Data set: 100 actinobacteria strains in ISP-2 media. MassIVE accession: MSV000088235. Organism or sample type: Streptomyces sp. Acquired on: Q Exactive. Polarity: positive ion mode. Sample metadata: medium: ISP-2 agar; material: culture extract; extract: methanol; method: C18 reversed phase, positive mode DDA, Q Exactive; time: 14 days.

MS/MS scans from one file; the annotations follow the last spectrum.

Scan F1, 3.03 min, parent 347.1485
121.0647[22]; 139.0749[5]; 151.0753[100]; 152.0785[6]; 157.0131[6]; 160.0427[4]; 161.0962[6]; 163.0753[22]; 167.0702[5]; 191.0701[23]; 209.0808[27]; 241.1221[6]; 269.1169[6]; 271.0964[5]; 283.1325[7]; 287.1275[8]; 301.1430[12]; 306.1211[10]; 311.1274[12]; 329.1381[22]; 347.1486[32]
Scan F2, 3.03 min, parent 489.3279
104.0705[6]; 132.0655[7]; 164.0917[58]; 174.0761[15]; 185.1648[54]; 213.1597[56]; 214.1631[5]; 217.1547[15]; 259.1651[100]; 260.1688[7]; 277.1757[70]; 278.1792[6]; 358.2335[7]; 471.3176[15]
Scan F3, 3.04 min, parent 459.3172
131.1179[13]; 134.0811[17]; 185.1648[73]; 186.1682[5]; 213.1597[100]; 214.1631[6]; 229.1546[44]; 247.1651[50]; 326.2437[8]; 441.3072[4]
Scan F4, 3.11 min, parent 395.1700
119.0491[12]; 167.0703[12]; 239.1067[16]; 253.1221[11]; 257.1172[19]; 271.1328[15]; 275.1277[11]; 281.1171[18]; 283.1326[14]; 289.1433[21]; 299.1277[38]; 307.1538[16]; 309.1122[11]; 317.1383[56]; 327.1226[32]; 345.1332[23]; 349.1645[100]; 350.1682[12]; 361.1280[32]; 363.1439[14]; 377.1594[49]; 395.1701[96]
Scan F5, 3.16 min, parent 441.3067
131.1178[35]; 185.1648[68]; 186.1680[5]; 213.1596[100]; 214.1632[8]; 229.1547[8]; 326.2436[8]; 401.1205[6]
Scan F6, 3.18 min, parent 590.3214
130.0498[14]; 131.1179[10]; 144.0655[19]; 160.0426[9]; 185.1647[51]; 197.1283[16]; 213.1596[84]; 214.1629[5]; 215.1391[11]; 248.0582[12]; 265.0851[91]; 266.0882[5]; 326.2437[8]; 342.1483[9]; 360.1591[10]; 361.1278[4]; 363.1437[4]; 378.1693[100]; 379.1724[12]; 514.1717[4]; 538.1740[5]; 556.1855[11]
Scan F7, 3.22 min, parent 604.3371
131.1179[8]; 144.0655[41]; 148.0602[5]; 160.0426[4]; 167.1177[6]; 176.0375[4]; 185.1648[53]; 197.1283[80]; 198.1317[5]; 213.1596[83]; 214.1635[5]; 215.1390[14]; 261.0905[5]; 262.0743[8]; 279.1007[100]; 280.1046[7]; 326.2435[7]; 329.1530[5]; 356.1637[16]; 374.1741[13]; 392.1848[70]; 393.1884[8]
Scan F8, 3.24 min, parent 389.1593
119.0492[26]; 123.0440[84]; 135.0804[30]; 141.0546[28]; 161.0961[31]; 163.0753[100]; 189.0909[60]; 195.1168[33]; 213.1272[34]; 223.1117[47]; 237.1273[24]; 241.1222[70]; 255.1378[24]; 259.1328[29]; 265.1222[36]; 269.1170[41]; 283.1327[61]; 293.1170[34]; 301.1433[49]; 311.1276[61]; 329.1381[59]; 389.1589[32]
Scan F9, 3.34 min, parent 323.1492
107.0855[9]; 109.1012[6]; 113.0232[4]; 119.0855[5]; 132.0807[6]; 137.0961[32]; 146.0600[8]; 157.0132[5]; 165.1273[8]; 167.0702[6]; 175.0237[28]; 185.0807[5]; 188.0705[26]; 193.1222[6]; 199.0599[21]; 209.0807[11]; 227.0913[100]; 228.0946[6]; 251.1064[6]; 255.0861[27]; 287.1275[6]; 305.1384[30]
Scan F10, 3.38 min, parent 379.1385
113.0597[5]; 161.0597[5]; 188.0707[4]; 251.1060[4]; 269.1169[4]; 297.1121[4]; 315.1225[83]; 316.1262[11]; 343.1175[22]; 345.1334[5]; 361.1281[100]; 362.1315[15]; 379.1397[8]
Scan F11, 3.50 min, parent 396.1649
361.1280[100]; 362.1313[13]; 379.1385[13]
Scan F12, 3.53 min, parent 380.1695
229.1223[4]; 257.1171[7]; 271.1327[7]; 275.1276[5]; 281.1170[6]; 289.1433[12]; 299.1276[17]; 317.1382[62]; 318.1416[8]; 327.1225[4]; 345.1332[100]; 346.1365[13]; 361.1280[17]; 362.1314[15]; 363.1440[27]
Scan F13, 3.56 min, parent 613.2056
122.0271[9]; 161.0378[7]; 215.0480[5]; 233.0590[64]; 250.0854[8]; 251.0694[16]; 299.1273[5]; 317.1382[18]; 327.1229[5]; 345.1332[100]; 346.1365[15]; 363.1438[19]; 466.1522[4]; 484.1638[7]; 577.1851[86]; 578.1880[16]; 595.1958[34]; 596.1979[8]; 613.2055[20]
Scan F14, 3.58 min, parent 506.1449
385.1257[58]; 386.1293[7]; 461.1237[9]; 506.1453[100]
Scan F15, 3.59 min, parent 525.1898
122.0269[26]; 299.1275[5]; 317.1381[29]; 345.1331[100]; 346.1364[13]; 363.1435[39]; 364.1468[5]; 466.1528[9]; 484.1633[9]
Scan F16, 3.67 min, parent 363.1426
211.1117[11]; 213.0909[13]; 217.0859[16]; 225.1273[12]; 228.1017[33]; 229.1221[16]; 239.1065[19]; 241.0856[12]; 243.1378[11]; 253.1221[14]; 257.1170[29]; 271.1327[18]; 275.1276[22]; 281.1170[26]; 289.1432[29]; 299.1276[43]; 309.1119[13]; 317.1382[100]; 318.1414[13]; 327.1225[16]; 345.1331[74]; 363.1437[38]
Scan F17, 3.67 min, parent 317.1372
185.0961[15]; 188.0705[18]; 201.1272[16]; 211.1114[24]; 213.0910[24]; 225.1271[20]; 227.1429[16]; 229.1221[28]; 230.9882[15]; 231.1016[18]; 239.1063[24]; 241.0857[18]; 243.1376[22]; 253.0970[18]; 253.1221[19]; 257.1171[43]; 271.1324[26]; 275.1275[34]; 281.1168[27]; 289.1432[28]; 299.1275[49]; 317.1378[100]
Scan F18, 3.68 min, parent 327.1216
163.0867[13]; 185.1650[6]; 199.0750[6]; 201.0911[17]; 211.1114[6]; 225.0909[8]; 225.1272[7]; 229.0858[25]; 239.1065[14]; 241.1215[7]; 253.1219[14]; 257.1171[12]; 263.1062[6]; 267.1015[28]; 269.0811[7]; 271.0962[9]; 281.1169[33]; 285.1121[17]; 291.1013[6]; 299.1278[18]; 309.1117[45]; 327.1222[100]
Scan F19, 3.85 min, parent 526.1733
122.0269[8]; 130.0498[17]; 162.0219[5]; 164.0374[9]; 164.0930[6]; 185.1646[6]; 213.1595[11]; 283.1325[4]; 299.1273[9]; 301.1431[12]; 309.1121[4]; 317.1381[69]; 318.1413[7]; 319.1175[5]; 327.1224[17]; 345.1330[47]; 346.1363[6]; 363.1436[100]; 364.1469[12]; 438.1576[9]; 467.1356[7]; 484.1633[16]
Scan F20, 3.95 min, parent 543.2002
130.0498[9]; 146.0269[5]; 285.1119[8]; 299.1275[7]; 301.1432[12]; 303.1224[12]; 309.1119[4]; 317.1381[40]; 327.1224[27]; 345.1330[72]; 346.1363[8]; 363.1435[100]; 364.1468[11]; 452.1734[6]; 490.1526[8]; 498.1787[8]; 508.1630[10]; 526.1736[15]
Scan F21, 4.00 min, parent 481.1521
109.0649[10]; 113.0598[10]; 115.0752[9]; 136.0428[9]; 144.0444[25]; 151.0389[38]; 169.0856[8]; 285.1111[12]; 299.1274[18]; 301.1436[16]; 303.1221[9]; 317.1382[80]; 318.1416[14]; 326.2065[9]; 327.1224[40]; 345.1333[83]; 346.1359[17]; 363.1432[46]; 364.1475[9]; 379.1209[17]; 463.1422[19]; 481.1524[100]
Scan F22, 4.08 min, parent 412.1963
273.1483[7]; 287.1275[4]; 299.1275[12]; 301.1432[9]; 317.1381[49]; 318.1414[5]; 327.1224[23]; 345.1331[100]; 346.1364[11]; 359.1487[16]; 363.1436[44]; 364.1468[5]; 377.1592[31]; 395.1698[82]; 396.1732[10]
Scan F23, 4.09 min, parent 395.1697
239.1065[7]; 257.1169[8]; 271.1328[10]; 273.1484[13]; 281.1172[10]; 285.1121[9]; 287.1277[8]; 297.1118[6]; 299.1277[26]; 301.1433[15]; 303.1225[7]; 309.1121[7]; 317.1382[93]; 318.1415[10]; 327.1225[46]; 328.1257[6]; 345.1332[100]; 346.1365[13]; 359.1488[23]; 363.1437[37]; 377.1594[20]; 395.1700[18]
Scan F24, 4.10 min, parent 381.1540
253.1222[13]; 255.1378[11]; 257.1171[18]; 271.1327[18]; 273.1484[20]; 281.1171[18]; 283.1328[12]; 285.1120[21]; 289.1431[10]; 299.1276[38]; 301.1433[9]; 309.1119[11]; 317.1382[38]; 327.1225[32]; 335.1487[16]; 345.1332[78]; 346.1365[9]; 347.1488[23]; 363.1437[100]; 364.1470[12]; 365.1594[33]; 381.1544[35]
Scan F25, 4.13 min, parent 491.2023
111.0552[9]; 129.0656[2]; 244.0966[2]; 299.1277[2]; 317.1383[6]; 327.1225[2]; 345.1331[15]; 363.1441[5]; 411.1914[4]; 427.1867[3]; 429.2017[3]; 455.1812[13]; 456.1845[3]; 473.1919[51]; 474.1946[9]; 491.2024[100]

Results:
F1 (347.1485): Ion formula C19H23O6+; adduct and structure open. Confidence 0.99.
Peaks: 121.0647 C8H9O+; 139.0749 C8H11O2+; 151.0753 C9H11O2+; 157.0131 C6H5O5+; 161.0962 C11H13O+; 163.0753 C10H11O2+; 167.0702 C9H11O3+; 191.0701 C11H11O3+; 209.0808 C11H13O4+; 241.1221 C16H17O2+; 269.1169 C17H17O3+; 271.0964 C16H15O4+; 283.1325 C18H19O3+; 287.1275 C17H19O4+; 301.1430 C18H21O4+; 311.1274 C19H19O4+; 329.1381 C19H21O5+; 347.1486 C19H23O6+ (precursor)
F2 (489.3279): Ion C23H45N4O7+, likely [M+H]+ of C23H44N4O7; structure open. Confidence 0.94.
Peaks: 104.0705 C4H10NO2+; 132.0655 C5H10NO3+; 164.0917 C6H14NO4+; 174.0761 C7H12NO4+; 185.1648 C10H21N2O+; 213.1597 C11H21N2O2+; 217.1547 C10H21N2O3+; 259.1651 C12H23N2O4+; 277.1757 C12H25N2O5+; 358.2335 C17H32N3O5+; 471.3176 C23H43N4O6+
F3 (459.3172): Ion C22H43N4O6+, likely [M+H]+ of C22H42N4O6; structure open. Confidence 0.97.
Peaks: 131.1179 C6H15N2O+; 134.0811 C5H12NO3+; 185.1648 C10H21N2O+; 213.1597 C11H21N2O2+; 229.1546 C11H21N2O3+; 247.1651 C11H23N2O4+; 326.2437 C17H32N3O3+; 441.3072 C22H41N4O5+
F4 (395.1700): Ion formula C20H27O8+; adduct and structure open. Confidence 1.00.
Peaks: 119.0491 C8H7O+; 167.0703 C9H11O3+; 253.1221 C17H17O2+; 257.1172 C16H17O3+; 271.1328 C17H19O3+; 275.1277 C16H19O4+; 281.1171 C18H17O3+; 283.1326 C18H19O3+; 289.1433 C17H21O4+; 299.1277 C18H19O4+; 307.1538 C17H23O5+; 309.1122 C19H17O4+; 327.1226 C19H19O5+; 349.1645 C19H25O6+; 361.1280 C19H21O7+; 377.1594 C20H25O7+; 395.1701 C20H27O8+ (precursor)
F5 (441.3067): Ion C22H41N4O5+, likely [M+H]+ of C22H40N4O5; structure open.
Peaks: 131.1178 C6H15N2O+; 185.1648 C10H21N2O+; 213.1596 C11H21N2O2+; 229.1547 C11H21N2O3+; 326.2436 C17H32N3O3+
F6 (590.3214): Ion C26H48N5O8S+, likely [M+H]+ of C26H47N5O8S; structure open.
Peaks: 130.0498 C5H8NO3+; 131.1179 C6H15N2O+; 144.0655 C6H10NO3+; 160.0426 C6H10NO2S+; 185.1647 C10H21N2O+; 197.1283 C10H17N2O2+; 213.1596 C11H21N2O2+; 215.1391 C10H19N2O3+; 248.0582 C9H14NO5S+; 326.2437 C17H32N3O3+; 342.1483 C15H24N3O4S+; 360.1591 C15H26N3O5S+; 378.1693 C15H28N3O6S+
F7 (604.3371): Ion C27H50N5O8S+, likely [M+H]+ of C27H49N5O8S; structure open. Confidence 0.98.
Peaks: 131.1179 C6H15N2O+; 144.0655 C6H10NO3+; 148.0602 C5H10NO4+; 160.0426 C6H10NO2S+; 167.1177 C9H15N2O+; 176.0375 C6H10NO3S+; 185.1648 C10H21N2O+; 197.1283 C10H17N2O2+; 213.1596 C11H21N2O2+; 215.1390 C10H19N2O3+; 326.2435 C17H32N3O3+; 356.1637 C16H26N3O4S+; 374.1741 C16H28N3O5S+; 392.1848 C16H30N3O6S+
F8 (389.1593): Ion formula C21H25O7+; adduct and structure open.
Peaks: 119.0492 C8H7O+; 123.0440 C7H7O2+; 135.0804 C9H11O+; 141.0546 C7H9O3+; 161.0961 C11H13O+; 163.0753 C10H11O2+; 189.0909 C12H13O2+; 195.1168 C15H15+; 213.1272 C15H17O+; 223.1117 C16H15O+; 237.1273 C17H17O+; 241.1222 C16H17O2+; 255.1378 C17H19O2+; 259.1328 C16H19O3+; 265.1222 C18H17O2+; 269.1170 C17H17O3+; 283.1327 C18H19O3+; 293.1170 C19H17O3+; 301.1433 C18H21O4+; 311.1276 C19H19O4+; 329.1381 C19H21O5+; 389.1589 C21H25O7+ (precursor)
F9 (323.1492): Best ion formula, uncertain: C17H23O6+. Confidence 0.60.
Peaks: 107.0855 C8H11+; 109.1012 C8H13+; 113.0232 C5H5O3+; 119.0855 C9H11+; 137.0961 C9H13O+; 157.0132 C6H5O5+; 165.1273 C11H17O+; 167.0702 C9H11O3+; 175.0237 C6H7O6+; 185.0807 C9H13O4+; 193.1222 C12H17O2+; 199.0599 C9H11O5+; 209.0807 C11H13O4+; 227.0913 C11H15O5+; 251.1064 C17H15O2+; 255.0861 C12H15O6+; 287.1275 C17H19O4+; 305.1384 C17H21O5+
F10 (379.1385): Ion formula C19H23O8+; adduct and structure open.
Peaks: 113.0597 C6H9O2+; 161.0597 C10H9O2+; 251.1060 C17H15O2+; 269.1169 C17H17O3+; 297.1121 C18H17O4+; 315.1225 C18H19O5+; 343.1175 C19H19O6+; 361.1281 C19H21O7+; 379.1397 C19H23O8+ (precursor)
F11 (396.1649): Ion C19H26NO8+, likely [M+NH4]+ of C19H22O8; structure open. Confidence 0.98.
Peaks: 361.1280 C19H21O7+; 379.1385 C19H23O8+
F12 (380.1695): Ion C19H26NO7+, likely [M+NH4]+ of C19H22O7; structure open. Confidence 0.97.
Peaks: 229.1223 C15H17O2+; 257.1171 C16H17O3+; 271.1327 C17H19O3+; 275.1276 C16H19O4+; 281.1170 C18H17O3+; 289.1433 C17H21O4+; 299.1276 C18H19O4+; 327.1225 C19H19O5+
F13 (613.2056): C34H28F3N4O4+ fits the precursor and fragments; [M+H]+ of C34H27F3N4O4. Structure not assigned.
Peaks: 233.0590 C16H9O2+; 250.0854 C16H12NO2+; 251.0694 C16H11O3+; 299.1273 C18H19O4+; 466.1522 C29H19F3N3+; 484.1638 C29H21F3N3O+; 577.1851 C34H24F3N4O2+; 595.1958 C34H26F3N4O3+; 613.2055 C34H28F3N4O4+ (precursor)
F14 (506.1449): Ion C22H29NNaO9S+, likely [M+Na]+ of C22H29NO9S; structure open. This ion alone may not settle the call. Confidence 0.91.
Peaks: 385.1257 C19H22NaO7+; 461.1237 C21H26NaO8S+; 506.1453 C22H29NNaO9S+ (precursor)
F15 (525.1898): Ion formula C24H33N2O9S+; adduct and structure open. This ion alone may not settle the call. Confidence 0.93.
Peaks: 122.0269 C3H8NO2S+; 466.1528 C22H28NO8S+; 484.1633 C22H30NO9S+
F16 (363.1426): Ion formula C19H23O7+; adduct and structure open.
Peaks: 211.1117 C15H15O+; 213.0909 C14H13O2+; 217.0859 C13H13O3+; 225.1273 C16H17O+; 229.1221 C15H17O2+; 239.1065 C16H15O2+; 241.0856 C15H13O3+; 243.1378 C16H19O2+; 253.1221 C17H17O2+; 257.1170 C16H17O3+; 271.1327 C17H19O3+; 275.1276 C16H19O4+; 281.1170 C18H17O3+; 289.1432 C17H21O4+; 299.1276 C18H19O4+; 309.1119 C19H17O4+; 327.1225 C19H19O5+
F17 (317.1372): Ion formula C18H21O5+; adduct and structure open. Confidence 1.00.
Peaks: 185.0961 C13H13O+; 201.1272 C14H17O+; 211.1114 C15H15O+; 213.0910 C14H13O2+; 225.1271 C16H17O+; 227.1429 C16H19O+; 229.1221 C15H17O2+; 231.1016 C14H15O3+; 239.1063 C16H15O2+; 241.0857 C15H13O3+; 243.1376 C16H19O2+; 253.1221 C17H17O2+; 257.1171 C16H17O3+; 271.1324 C17H19O3+; 275.1275 C16H19O4+; 281.1168 C18H17O3+; 289.1432 C17H21O4+; 299.1275 C18H19O4+
F18 (327.1216): Ion formula C19H19O5+; adduct and structure open.
Peaks: 199.0750 C13H11O2+; 201.0911 C13H13O2+; 211.1114 C15H15O+; 225.0909 C15H13O2+; 225.1272 C16H17O+; 229.0858 C14H13O3+; 239.1065 C16H15O2+; 241.1215 C16H17O2+; 253.1219 C17H17O2+; 257.1171 C16H17O3+; 263.1062 C18H15O2+; 267.1015 C17H15O3+; 269.0811 C16H13O4+; 271.0962 C16H15O4+; 281.1169 C18H17O3+; 285.1121 C17H17O4+; 291.1013 C19H15O3+; 299.1278 C18H19O4+; 309.1117 C19H17O4+; 327.1222 C19H19O5+ (precursor)
F19 (526.1733): Ion C24H32NO10S+, likely [M+H]+ of C24H31NO10S; structure open. Class: Carboxylic acids and derivatives.
Peaks: 122.0269 C3H8NO2S+; 130.0498 C5H8NO3+; 162.0219 C5H8NO3S+; 164.0374 C5H10NO3S+; 283.1325 C18H19O3+; 299.1273 C18H19O4+; 301.1431 C18H21O4+; 309.1121 C19H17O4+; 319.1175 C17H19O6+; 327.1224 C19H19O5+; 438.1576 C21H28NO7S+; 467.1356 C22H27O9S+; 484.1633 C22H30NO9S+
F20 (543.2002): Ion C24H35N2O10S+, likely [M+NH4]+ of C24H31NO10S; structure open. Confidence 0.95.
Peaks: 130.0498 C5H8NO3+; 146.0269 C5H8NO2S+; 309.1119 C11H21N2O6S+; 452.1734 C22H30NO7S+; 490.1526 C24H28NO8S+; 498.1787 C23H32NO9S+; 508.1630 C24H30NO9S+; 526.1736 C24H32NO10S+
F21 (481.1521): Ion formula C23H29O9S+; adduct and structure open. This ion alone may not settle the call. Confidence 0.91.
Peaks: 109.0649 C7H9O+; 113.0598 C6H9O2+; 115.0752 C6H11O2+; 151.0389 C8H7O3+; 169.0856 C9H13O3+; 285.1111 C17H17O4+; 299.1274 C18H19O4+; 301.1436 C18H21O4+; 303.1221 C17H19O5+; 327.1224 C19H19O5+; 379.1209 C19H23O6S+; 463.1422 C23H27O8S+; 481.1524 C23H29O9S+ (precursor)
F22 (412.1963): Ion C20H30NO8+, likely [M+NH4]+ of C20H26O8; structure open.
Peaks: 273.1483 C17H21O3+; 287.1275 C17H19O4+; 299.1275 C18H19O4+; 301.1432 C18H21O4+; 327.1224 C19H19O5+; 359.1487 C20H23O6+; 377.1592 C20H25O7+; 395.1698 C20H27O8+
F23 (395.1697): Ion formula C20H27O8+; adduct and structure open. Possibly an in-source product of F22.
Peaks: 257.1169 C16H17O3+; 271.1328 C17H19O3+; 273.1484 C17H21O3+; 281.1172 C18H17O3+; 285.1121 C17H17O4+; 287.1277 C17H19O4+; 297.1118 C18H17O4+; 299.1277 C18H19O4+; 301.1433 C18H21O4+; 303.1225 C17H19O5+; 309.1121 C19H17O4+; 327.1225 C19H19O5+; 359.1488 C20H23O6+; 377.1594 C20H25O7+; 395.1700 C20H27O8+ (precursor)
F24 (381.1540): Ion formula C19H25O8+; adduct and structure open. Confidence 0.99.
Peaks: 253.1222 C17H17O2+; 255.1378 C17H19O2+; 257.1171 C16H17O3+; 271.1327 C17H19O3+; 273.1484 C17H21O3+; 281.1171 C18H17O3+; 283.1328 C18H19O3+; 285.1120 C17H17O4+; 289.1431 C17H21O4+; 299.1276 C18H19O4+; 301.1433 C18H21O4+; 309.1119 C19H17O4+; 327.1225 C19H19O5+; 335.1487 C18H23O6+; 381.1544 C19H25O8+ (precursor)
F25 (491.2023): Ion C24H31N2O9+, likely [M+H]+ of C24H30N2O9; structure open. Confidence 0.85.
Peaks: 111.0552 C5H7N2O+; 129.0656 C5H9N2O2+; 244.0966 C14H14NO3+; 299.1277 C18H19O4+; 327.1225 C19H19O5+; 411.1914 C23H27N2O5+; 427.1867 C23H27N2O6+; 429.2017 C23H29N2O6+; 455.1812 C24H27N2O7+; 473.1919 C24H29N2O8+; 491.2024 C24H31N2O9+ (precursor)
